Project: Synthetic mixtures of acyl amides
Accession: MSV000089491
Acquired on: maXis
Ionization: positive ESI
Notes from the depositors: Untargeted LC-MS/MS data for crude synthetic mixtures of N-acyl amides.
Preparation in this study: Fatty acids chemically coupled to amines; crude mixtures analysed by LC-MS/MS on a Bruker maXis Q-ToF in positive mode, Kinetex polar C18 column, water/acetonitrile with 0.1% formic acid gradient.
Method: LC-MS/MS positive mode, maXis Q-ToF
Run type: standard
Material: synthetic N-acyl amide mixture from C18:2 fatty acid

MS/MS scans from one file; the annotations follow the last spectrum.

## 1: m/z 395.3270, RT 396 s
strong (>30%): 116.0702 [C5H10NO2+] 395.3276 [C23H43N2O3+ precursor] 115.0864 [C5H11N2O+]
medium (5-30%): 133.0970 [C5H13N2O2+] 378.3015 332.2950 [C22H38NO+ (loss of CH5NO2)]
weak (<5%): 95.0860 [C7H11+] 117.0735 109.1012 [C8H13+]
## 2: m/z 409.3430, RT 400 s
strong (>30%): 84.0808 [C5H10N+] 130.0860 [C6H12NO2+] 147.1126 [C6H15N2O2+] 409.3434 [C24H45N2O3+ precursor]
medium (5-30%): 346.3115 129.1018 [C6H13N2O+] 374.3170 112.0856 85.0840 95.0606 [C5H7N2+]
weak (<5%): 131.0895
## 3: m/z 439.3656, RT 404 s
strong (>30%): 439.3649 [C24H47N4O3+ precursor] 158.0918 [C6H12N3O2+] 175.1183 [C6H15N4O2+]
medium (5-30%): 116.0706 [C5H10NO2+] 380.3221 144.0810 [C10H10N+] 381.3204 [C21H41N4O2+ (loss of C3H6O)] 422.3387 [C24H44N3O3+ (loss of NH3)] 112.0864 [C5H10N3+] 423.3362 437.2003 437.3451 115.0855 [C5H11N2O+]
weak (<5%): 166.0863 [C9H12NO2+] 134.0815 [C5H12NO3+] 237.1098 195.0991 139.1109 [C9H15O+] 176.1211 105.0691 [C8H9+] 123.0403 193.0822 135.1180 136.0767 222.0835 95.0573 114.1042
## 4: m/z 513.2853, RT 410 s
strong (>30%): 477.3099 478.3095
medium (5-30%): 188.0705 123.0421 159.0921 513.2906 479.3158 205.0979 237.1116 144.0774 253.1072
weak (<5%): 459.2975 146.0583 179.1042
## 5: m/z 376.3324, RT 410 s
strong (>30%): 95.0603 [C5H7N2+] 112.0867 [C5H10N3+] 376.3335 [C23H42N3O+ precursor]
medium (5-30%): 374.3171 96.0642 116.0699
weak (<5%): 358.3220 [C23H40N3+ (loss of H2O)] 113.0891
## 6: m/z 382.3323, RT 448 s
strong (>30%): 242.2112 [C14H28NO2+] 88.1122 [C5H14N+] 109.1011 [C8H13+]
medium (5-30%): 243.2128 93.0703 [C7H9+] 119.0855 [C9H11+] 107.0856 [C8H11+] 147.1196 155.1069 [C9H15O2+] 124.1114 [C8H14N+] 217.1954 133.1024 173.1192 161.1315 [C12H17+] 346.3107 [C23H40NO+ (loss of 2 H2O)]
weak (<5%): 81.0683 110.1035 121.0635 149.0966 [C10H13O+] 170.1560
## 7: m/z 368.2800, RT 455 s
strong (>30%): 106.0494 [C3H8NO3+]
medium (5-30%): 105.0697 [C8H9+] 81.0698 [C6H9+] 95.0853 [C7H11+] 119.0835 107.0854 [C8H11+] 133.1002 [C10H13+] 135.1162 [C10H15+] 88.0390 [C3H6NO2+] 93.0687 109.0999 137.1318 [C10H17+] 121.0998 163.0770 161.1301 110.1041 151.0722 237.1134 147.1203 251.0866 123.1208 350.2761 137.0580
## 8: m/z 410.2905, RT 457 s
strong (>30%): 148.0034 148.0597 [C5H10NO4+] 130.0501 [C5H8NO3+]
medium (5-30%): 102.0553 [C4H8NO2+] 84.0440 [C4H6NO+] 144.0797 [C10H10N+] 149.0061
## 9: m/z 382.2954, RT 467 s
strong (>30%): 120.0655 [C4H10NO3+] 102.0548 [C4H8NO2+]
medium (5-30%): 95.0852 [C7H11+] 81.0703 [C6H9+] 121.0671 364.2853 [C22H38NO3+ (loss of H2O)] 109.1007 [C8H13+] 93.0695 [C7H9+] 107.0857 [C8H11+] 84.0444 [C4H6NO+]
weak (<5%): 91.0546 [C7H7+]
## 10: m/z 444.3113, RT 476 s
strong (>30%): 136.0757 [C8H10NO+] 165.0546 [C9H9O3+] 182.0813 [C9H12NO3+]
medium (5-30%): 123.0442 [C7H7O2+] 147.0443 [C9H7O2+] 119.0488 [C8H7O+] 137.0787 166.0582
weak (<5%): 183.0852
## 11: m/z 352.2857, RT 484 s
strong (>30%): 90.0552 [C3H8NO2+] 81.0702 [C6H9+] 95.0858 [C7H11+] 109.1012 [C8H13+]
medium (5-30%): 161.1336 93.0694 [C7H9+] 133.0989 107.0849 [C8H11+] 121.1025 123.1153 79.0547 [C6H7+] 163.1468 105.0696 [C8H9+] 263.2374 [C18H31O+ (loss of C3H7NO2)] 175.1476 [C13H19+] 149.1331 [C11H17+] 245.2256 [C18H29+] 147.1153 135.1162 [C10H15+] 91.0522 123.0807 [C8H11O+] 83.0847 [C6H11+] 189.1648 119.0866 137.1320 [C10H17+] 203.1761 293.1403 137.0978
## 12: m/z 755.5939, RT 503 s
strong (>30%): 378.3011 [C23H40NO3+] 116.0705 [C5H10NO2+]
medium (5-30%): 379.3045 332.2954 [C22H38NO+]
weak (<5%): 117.0738
## 13: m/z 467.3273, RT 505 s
strong (>30%): 188.0706 [C11H10NO2+] 159.0917 [C10H11N2+]
medium (5-30%): 146.0599 [C9H8NO+] 189.0740 205.0974 [C11H13N2O2+] 132.0805 [C9H10N+]
weak (<5%): 144.0806 [C10H10N+] 130.0650 [C9H8N+] 160.0947
## 14: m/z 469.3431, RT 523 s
strong (>30%): 188.0709 [C11H10NO2+] 159.0915 [C10H11N2+]
medium (5-30%): 146.0603 [C9H8NO+] 189.0746 205.0970 [C11H13N2O2+] 144.0790
weak (<5%): 132.0797 [C9H10N+] 130.0644 [C9H8N+] 170.0593 [C11H8NO+]
## 15: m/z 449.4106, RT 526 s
strong (>30%): 170.1542 [C10H20NO+] 334.3099 [C22H40NO+] 187.1805 [C10H23N2O+] 351.3380 [C22H43N2O+ (loss of C6H10O)]
medium (5-30%): 335.3158 171.1564 352.3393 188.1847 449.4081 [C28H53N2O2+ precursor]
weak (<5%): 99.0795 [C6H11O+]
## 16: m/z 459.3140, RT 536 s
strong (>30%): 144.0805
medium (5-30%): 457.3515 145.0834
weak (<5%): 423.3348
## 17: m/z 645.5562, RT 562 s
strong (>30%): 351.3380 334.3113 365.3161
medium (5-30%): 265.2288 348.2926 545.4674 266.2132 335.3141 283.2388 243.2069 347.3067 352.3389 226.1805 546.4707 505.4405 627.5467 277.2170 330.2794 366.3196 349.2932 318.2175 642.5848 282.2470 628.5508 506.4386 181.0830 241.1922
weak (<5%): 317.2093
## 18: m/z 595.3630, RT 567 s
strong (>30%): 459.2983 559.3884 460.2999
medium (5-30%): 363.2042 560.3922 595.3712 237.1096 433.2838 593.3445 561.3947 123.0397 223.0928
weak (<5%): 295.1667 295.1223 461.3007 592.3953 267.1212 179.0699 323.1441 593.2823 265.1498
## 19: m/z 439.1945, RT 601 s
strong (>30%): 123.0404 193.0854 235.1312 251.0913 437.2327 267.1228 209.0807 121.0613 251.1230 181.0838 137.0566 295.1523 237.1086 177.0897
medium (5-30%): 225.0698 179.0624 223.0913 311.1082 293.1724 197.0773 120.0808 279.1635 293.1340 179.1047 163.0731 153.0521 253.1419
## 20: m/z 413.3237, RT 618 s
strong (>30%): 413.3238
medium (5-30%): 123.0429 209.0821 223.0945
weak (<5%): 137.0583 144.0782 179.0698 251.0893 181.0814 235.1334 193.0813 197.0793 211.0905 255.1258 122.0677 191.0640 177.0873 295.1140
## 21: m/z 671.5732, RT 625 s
strong (>30%): 409.3427 [C24H45N2O3+] 84.0807 [C5H10N+] 346.3111 [C23H40NO+]
medium (5-30%): 410.3450 147.1132 [C6H15N2O2+] 671.5710 [C42H75N2O4+ precursor] 130.0858 [C6H12NO2+] 129.1025 [C6H13N2O+] 347.3156 653.5631 [C42H73N2O3+ (loss of H2O)]
weak (<5%): 411.3515
## 22: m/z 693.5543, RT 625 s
strong (>30%): 693.5545 [C42H74N2NaO4+ precursor]
medium (5-30%): 385.3218 [C25H41N2O+] 414.2612 [C23H37NNaO4+]
weak (<5%): 386.3065 [C25H40NO2+] 431.3265 432.3289 415.2680 [C23H38NNaO4+•] 138.0904 [C8H12NO+] 346.3119 121.0657 209.0784 [C9H14NaO4+] 259.2078 387.3039 311.1439 120.0659 [C4H10NO3+] 181.0809 123.0440 [C7H7O2+] 179.0702 [C10H11O3+] 676.5572 415.3025 241.1928 691.5552 197.0755 277.2175 309.1700 249.1081 121.1000 [C9H13+] 231.2099 [C17H27+]

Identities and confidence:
1 (395.3270): Ion formula C23H43N2O3+; adduct and structure open.
2 (409.3430): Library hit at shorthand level: FA 18:2 amide of lysine | C24H44N2O3 | [M+H]+.
3 (439.3656): Ion C24H47N4O3+, likely [M+H]+ of C24H46N4O3; structure open. Likely class: Carboxylic acids and derivatives.
4 (513.2853): No confident match or formula.
5 (376.3324): Ion C23H42N3O+, likely [M+H]+ of C23H41N3O; structure open. Likely class: Fatty Acyls.
6 (382.3323): Ion C23H44NO3+, likely [M+H]+ of C23H43NO3; structure open.
7 (368.2800): Ion formula C21H38NO4+; adduct and structure open. Likely class: Carboxylic acids and derivatives.
8 (410.2905): Ion C23H40NO5+, likely [M+H]+ of C23H39NO5; structure open. Likely class: Carboxylic acids and derivatives.
9 (382.2954): [M+H]+ of FA 18:2 amide of threonine, C22H39NO4; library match, given at the level the spectrum supports. Double-bond position and branching are not determined.
10 (444.3113): C27H41NO4, seen as [M+H]+: FA 18:2 amide of tyrosine.
11 (352.2857): Ion formula C21H38NO3+; adduct and structure open.
12 (755.5939): Ion formula C46H79N2O6+; adduct and structure open. Likely class: Carboxylic acids and derivatives.
13 (467.3273): C29H42N2O3, seen as [M+H]+: FA 18:2 amide of tryptophan. Double-bond position and branching are not determined.
14 (469.3431): Ion formula C29H45N2O3+; adduct and structure open.
15 (449.4106): Ion C28H53N2O2+, likely [M+H]+ of C28H52N2O2; structure open.
16 (459.3140): Not annotated.
17 (645.5562): Not annotated.
18 (595.3630): Unknown.
19 (439.1945): Unknown.
20 (413.3237): Not annotated.
21 (671.5732): Ion C42H75N2O4+, likely [M+H]+ of C42H74N2O4; structure open.
Structure candidates for C42H74N2O4 [M+H]+, most likely first: 2,6-bis[[(9Z,12Z)-octadeca-9,12-dienoyl]amino]hexanoic acid, CCCCCC=CCC=CCCCCCCCC(=O)NCCCCC(NC(=O)CCCCCCCC=CCC=CCCCCC)C(=O)O 0.47; CCCCCC=CCC=CCCCCCCCC(=O)N(C(=O)CCCCCCCC=CCC=CCCCCC)C(CCCCN)C(=O)O 0.23; none of these 0.30
22 (693.5543): Ion C42H74N2NaO4+, likely [M+Na]+ of C42H74N2O4; structure open. This ion alone may not settle the call.
